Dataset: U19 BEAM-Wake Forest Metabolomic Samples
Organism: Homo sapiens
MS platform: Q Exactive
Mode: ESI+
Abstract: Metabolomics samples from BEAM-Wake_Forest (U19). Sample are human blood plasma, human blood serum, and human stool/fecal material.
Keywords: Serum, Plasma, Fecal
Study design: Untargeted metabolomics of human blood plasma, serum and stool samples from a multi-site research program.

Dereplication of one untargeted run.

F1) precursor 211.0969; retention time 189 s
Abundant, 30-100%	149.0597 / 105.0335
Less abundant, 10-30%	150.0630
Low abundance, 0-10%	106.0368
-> C11H15O4+; most likely C11H14O4 as [M+H]+. No structure assigned. Class: Benzene and substituted derivatives. Confidence 1.00.
Peaks:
149.0597: C9H9O2+
105.0335: C7H5O+
Possible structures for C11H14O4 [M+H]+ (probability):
2-(2-Hydroxyethoxy)ethyl benzoate, O=C(OCCOCCO)c1ccccc1, p=60%
not listed, p=40%

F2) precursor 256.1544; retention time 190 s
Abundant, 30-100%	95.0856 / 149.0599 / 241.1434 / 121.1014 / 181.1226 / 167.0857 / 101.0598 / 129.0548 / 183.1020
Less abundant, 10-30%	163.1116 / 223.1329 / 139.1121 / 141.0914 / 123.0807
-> The ion is C13H22NO4+. Class: Benzene and substituted derivatives. Confidence 0.98.
Peaks:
183.1020: C10H15O3+
181.1226: C11H17O2+
167.0857: C13H11+
163.1116: C11H15O+
141.0914: C8H13O2+
139.1121: C9H15O+
129.0548: C6H9O3+
123.0807: C8H11O+
121.1014: C9H13+
101.0598: C5H9O2+
95.0856: C7H11+

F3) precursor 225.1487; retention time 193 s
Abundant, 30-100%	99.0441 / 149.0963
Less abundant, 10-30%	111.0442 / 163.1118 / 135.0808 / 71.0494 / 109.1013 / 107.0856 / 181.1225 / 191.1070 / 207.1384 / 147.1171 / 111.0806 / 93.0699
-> The ion is C13H21O3+. Confidence 1.00.
Peaks:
207.1384: C13H19O2+
191.1070: C12H15O2+
181.1225: C11H17O2+
163.1118: C11H15O+
149.0963: C10H13O+
147.1171: C11H15+
135.0808: C9H11O+
111.0806: C7H11O+
111.0442: C6H7O2+
109.1013: C8H13+
107.0856: C8H11+
99.0441: C5H7O2+
93.0699: C7H9+
71.0494: C4H7O+

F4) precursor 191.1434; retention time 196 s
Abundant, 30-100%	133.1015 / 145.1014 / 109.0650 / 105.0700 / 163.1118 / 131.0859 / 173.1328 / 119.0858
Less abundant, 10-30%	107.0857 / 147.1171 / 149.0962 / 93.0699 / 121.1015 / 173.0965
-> The ion is C13H19O+. Confidence 1.00.
Peaks:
173.1328: C13H17+
163.1118: C11H15O+
149.0962: C10H13O+
147.1171: C11H15+
145.1014: C11H13+
133.1015: C10H13+
131.0859: C10H11+
121.1015: C9H13+
119.0858: C9H11+
109.0650: C7H9O+
107.0857: C8H11+
105.0700: C8H9+
93.0699: C7H9+

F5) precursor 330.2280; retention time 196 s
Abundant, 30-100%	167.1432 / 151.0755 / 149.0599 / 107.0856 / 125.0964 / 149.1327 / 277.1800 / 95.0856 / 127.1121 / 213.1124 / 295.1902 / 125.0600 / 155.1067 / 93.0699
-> Best ion formula, uncertain: C17H32NO5+. Confidence 0.81.
Peaks:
295.1902: C17H27O4+
277.1800: C17H25O3+
213.1124: C11H17O4+
167.1432: C11H19O+
155.1067: C9H15O2+
151.0755: C9H11O2+
149.1327: C11H17+
149.0599: C9H9O2+
127.1121: C8H15O+
125.0964: C8H13O+
125.0600: C7H9O2+
107.0856: C8H11+
95.0856: C7H11+
93.0699: C7H9+

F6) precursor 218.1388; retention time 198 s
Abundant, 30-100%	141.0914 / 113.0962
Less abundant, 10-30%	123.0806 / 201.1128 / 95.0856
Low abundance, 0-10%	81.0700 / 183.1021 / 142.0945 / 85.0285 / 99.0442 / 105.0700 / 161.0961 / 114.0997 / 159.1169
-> The ion is C10H20NO4+. Confidence 1.00.
Peaks:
201.1128: C10H17O4+
183.1021: C10H15O3+
141.0914: C8H13O2+
123.0806: C8H11O+
113.0962: C7H13O+
105.0700: C8H9+
99.0442: C5H7O2+
95.0856: C7H11+
85.0285: C4H5O2+
81.0700: C6H9+

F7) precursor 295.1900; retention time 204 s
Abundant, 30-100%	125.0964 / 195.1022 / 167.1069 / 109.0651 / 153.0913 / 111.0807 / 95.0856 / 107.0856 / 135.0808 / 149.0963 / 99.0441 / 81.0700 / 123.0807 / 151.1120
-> The ion is C17H27O4+. Confidence 0.99.
Peaks:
195.1022: C11H15O3+
167.1069: C10H15O2+
153.0913: C9H13O2+
151.1120: C10H15O+
149.0963: C10H13O+
135.0808: C9H11O+
125.0964: C8H13O+
123.0807: C8H11O+
111.0807: C7H11O+
109.0651: C7H9O+
107.0856: C8H11+
99.0441: C5H7O2+
95.0856: C7H11+
81.0700: C6H9+

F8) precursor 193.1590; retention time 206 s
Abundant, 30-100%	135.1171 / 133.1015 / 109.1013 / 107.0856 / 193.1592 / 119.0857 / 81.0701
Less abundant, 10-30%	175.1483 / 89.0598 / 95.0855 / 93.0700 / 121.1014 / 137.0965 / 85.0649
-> The ion is C13H21O+. Confidence 1.00.
Peaks:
193.1592: C13H21O+ precursor
175.1483: C13H19+
137.0965: C9H13O+
135.1171: C10H15+
133.1015: C10H13+
121.1014: C9H13+
119.0857: C9H11+
109.1013: C8H13+
107.0856: C8H11+
95.0855: C7H11+
93.0700: C7H9+
85.0649: C5H9O+
81.0701: C6H9+
